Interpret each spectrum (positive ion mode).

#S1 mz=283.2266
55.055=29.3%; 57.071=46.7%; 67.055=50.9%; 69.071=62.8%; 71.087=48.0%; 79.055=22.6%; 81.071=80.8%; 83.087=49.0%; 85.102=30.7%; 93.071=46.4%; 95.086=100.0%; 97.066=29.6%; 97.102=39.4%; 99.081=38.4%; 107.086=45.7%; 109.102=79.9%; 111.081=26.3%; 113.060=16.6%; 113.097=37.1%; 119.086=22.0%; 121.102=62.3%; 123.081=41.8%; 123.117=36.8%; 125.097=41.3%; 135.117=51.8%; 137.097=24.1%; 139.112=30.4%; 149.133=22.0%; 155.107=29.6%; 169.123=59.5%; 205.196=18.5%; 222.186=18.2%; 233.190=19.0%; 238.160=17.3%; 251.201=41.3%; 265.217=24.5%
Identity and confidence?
Peaks explained: 169.123 C10H17O2+, 109.102 C8H13+, 95.086 C7H11+, 81.071 C6H9+, 69.071 C5H9+, 67.055 C5H7+. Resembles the [M+H-H2O]+ spectrum of FA 16:1 (m/z 237.2213); the precursor differs by +CH2O2. That gives C17H31O3+. The formula is firmer than the structure. RT 664 s.

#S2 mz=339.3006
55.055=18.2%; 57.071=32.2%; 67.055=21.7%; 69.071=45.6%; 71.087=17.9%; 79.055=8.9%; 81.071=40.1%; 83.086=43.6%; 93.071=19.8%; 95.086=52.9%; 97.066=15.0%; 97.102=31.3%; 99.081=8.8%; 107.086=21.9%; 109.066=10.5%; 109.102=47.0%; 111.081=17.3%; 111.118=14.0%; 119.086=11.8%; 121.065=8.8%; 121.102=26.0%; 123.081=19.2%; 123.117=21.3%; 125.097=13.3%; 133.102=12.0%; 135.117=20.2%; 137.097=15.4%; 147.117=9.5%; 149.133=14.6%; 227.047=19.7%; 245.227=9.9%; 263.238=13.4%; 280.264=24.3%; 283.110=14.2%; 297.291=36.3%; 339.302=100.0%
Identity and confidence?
Composition C20H39N2O2+; not identified further. Another ion of the same compound would help confirm this. (p = 0.94). RT 669 s.

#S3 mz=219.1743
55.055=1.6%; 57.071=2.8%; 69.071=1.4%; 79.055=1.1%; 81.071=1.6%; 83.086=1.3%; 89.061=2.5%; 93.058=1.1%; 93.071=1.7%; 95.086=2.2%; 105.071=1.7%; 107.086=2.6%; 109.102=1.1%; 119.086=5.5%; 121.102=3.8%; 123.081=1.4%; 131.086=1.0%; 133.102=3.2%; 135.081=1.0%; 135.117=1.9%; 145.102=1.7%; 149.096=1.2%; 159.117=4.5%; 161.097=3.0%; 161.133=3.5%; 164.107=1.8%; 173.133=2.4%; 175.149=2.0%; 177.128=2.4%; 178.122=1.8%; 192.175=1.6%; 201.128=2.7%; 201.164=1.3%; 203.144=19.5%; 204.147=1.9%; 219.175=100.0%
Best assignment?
Composition C15H23O+; not identified further. Likely class: Benzene and substituted derivatives. (p = 1.00). RT 671 s.

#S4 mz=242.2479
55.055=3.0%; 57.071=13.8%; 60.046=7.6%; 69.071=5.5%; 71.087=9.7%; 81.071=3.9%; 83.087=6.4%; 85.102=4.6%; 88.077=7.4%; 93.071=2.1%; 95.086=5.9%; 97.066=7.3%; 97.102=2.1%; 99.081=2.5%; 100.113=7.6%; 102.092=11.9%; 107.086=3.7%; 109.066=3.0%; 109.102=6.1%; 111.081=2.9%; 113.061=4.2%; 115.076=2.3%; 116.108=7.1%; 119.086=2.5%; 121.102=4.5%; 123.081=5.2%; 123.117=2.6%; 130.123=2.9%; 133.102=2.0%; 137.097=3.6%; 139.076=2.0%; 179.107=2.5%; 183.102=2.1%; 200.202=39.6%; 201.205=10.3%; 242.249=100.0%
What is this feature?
Peaks explained: 200.202 C12H26NO+, 102.092 C5H12NO+, 100.113 C6H14N+, 71.087 C5H11+, 60.046 C2H6NO+, 57.071 C4H9+. C15H32NO+; most likely C15H31NO as [M+H]+. No structure assigned. (p = 0.99). RT 678 s.

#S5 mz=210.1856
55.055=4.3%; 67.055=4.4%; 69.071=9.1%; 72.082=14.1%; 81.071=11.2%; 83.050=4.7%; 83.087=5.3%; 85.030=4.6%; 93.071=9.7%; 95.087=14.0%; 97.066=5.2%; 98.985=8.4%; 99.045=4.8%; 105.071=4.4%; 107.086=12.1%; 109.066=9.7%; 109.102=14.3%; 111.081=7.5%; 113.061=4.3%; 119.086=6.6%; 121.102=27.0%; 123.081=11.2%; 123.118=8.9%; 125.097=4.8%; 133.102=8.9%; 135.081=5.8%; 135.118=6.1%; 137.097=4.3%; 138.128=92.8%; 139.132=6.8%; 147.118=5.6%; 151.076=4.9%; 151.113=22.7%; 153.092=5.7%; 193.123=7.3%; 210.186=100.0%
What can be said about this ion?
Composition C13H24NO+; not identified further. (p = 0.93). RT 681 s.

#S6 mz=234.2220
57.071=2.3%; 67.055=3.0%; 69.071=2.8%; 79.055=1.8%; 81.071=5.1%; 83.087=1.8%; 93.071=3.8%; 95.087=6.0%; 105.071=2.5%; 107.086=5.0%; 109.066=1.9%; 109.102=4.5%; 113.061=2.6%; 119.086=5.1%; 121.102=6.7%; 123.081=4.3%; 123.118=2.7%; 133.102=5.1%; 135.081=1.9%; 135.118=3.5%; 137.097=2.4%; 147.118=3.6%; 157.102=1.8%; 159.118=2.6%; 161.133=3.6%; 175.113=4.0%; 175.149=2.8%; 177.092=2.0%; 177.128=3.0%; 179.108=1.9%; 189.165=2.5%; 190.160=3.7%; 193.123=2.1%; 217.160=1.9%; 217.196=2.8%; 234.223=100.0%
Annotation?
Composition C16H28N+; not identified further. (p = 0.97). RT 682 s.

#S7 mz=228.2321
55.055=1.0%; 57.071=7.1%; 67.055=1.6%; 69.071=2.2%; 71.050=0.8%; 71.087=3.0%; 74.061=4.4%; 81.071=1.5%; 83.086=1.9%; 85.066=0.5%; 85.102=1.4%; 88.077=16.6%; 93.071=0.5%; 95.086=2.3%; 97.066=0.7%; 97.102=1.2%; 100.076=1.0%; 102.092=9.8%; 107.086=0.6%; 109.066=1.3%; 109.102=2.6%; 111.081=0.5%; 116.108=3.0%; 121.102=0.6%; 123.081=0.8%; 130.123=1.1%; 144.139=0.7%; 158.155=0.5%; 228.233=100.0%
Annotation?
Peaks explained: 102.092 C5H12NO+, 88.077 C4H10NO+. [M+H]+ of C14H29NO: Tetradecanamide, CCCCCCCCCCCCCC(N)=O, or an isomer much like it. Likely class: Fatty Acyls. (p = 0.92). RT 687 s.
Ranked candidates for C14H29NO [M+H]+: 0.92 Tetradecanamide, CCCCCCCCCCCCCC(N)=O; 0.08 something else

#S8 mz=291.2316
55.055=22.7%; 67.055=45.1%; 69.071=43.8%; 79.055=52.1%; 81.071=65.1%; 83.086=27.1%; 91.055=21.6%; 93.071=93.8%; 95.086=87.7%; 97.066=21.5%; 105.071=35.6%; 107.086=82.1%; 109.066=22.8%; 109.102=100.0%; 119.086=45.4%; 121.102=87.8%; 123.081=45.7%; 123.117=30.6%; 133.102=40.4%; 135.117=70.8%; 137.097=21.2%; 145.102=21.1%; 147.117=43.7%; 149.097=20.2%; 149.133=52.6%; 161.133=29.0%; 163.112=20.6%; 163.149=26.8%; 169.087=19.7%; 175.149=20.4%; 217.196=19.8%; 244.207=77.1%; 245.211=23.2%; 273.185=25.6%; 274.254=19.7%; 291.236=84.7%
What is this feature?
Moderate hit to Dihydrotestosterone, CC12CCC3C(CCC4CC(=O)CCC43C)C1CCC2O; C19H30O2 as [M+H]+. The formula is firmer than the structure. The isomer Androsterone (CC12CCC3C(CCC4CC(O)CCC43C)C1CCC2=O) fits about as well. RT 692 s.

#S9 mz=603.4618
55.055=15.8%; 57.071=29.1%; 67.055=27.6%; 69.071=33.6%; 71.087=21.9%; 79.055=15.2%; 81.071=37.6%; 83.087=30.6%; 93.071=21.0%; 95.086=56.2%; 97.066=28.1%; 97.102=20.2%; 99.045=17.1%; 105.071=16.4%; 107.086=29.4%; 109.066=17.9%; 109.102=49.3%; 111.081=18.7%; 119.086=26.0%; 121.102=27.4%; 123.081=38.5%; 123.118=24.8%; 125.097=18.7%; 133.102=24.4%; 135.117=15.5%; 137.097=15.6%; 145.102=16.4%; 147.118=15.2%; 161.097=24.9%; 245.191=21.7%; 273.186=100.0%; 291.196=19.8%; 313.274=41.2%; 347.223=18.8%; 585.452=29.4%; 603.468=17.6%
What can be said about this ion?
Main product ions: 273.186 C18H25O2+, 95.086 C7H11+. Composition C37H63O6+; not identified further. (p = 0.98). RT 692 s.

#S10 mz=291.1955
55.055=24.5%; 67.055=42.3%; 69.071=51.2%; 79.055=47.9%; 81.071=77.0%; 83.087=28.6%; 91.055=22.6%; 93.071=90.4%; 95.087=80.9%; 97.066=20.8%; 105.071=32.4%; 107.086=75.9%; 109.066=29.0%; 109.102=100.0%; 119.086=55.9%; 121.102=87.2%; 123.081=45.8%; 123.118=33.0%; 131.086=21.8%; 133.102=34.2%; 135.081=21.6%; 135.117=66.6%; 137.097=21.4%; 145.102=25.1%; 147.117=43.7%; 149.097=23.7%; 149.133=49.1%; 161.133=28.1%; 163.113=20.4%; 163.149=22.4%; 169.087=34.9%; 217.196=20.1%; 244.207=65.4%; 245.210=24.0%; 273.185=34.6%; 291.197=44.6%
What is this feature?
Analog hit: FA 18:4 | [M+H]+ | delta +13.9793 | +O -H2. So [M+H]+ of C18H26O3. Suggests CH2 oxidized to a carbonyl. The scaffold is a hypothesis. Co-elutes with S9, which gives this ion as a fragment: possibly formed in the source. RT 694 s.

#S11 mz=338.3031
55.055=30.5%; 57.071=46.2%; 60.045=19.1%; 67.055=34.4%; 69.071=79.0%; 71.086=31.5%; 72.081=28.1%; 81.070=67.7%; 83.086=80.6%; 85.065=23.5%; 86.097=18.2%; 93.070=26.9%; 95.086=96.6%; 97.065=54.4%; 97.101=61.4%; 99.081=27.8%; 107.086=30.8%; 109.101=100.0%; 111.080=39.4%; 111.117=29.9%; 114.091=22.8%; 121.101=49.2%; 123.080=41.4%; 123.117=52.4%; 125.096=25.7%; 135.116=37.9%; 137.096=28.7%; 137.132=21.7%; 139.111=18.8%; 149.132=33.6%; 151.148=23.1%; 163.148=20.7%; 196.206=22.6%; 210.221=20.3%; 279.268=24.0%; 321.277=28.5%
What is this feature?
Composition C19H41NNaO2+; not identified further. Another ion of the same compound would help confirm this. (p = 0.95). RT 726 s.

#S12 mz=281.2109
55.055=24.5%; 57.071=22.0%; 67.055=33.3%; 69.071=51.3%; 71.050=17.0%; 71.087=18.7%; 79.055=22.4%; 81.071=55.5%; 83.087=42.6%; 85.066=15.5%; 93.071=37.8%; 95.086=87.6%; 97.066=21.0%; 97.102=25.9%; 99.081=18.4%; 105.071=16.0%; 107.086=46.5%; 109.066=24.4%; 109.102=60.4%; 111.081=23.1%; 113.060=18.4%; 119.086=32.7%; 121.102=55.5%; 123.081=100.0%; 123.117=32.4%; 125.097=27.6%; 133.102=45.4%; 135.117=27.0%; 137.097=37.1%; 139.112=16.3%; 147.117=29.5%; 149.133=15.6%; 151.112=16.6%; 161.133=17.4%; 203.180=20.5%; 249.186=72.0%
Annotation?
Peaks explained: 109.102 C8H13+, 95.086 C7H11+, 81.071 C6H9+. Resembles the [M+H]+ spectrum of FA 18:3;O (m/z 295.2268); the precursor differs by -CH2. That gives C17H28O3 ([M+H]+). The scaffold is a hypothesis. RT 743 s.

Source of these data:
Source given for the study: environmental samples
Study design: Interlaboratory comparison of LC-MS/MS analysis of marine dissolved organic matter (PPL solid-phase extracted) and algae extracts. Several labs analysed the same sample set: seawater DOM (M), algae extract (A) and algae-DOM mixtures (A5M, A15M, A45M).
Sample metadata: method: laboratory 12; extract: PPL solid-phase extraction; material: algae extract
Study: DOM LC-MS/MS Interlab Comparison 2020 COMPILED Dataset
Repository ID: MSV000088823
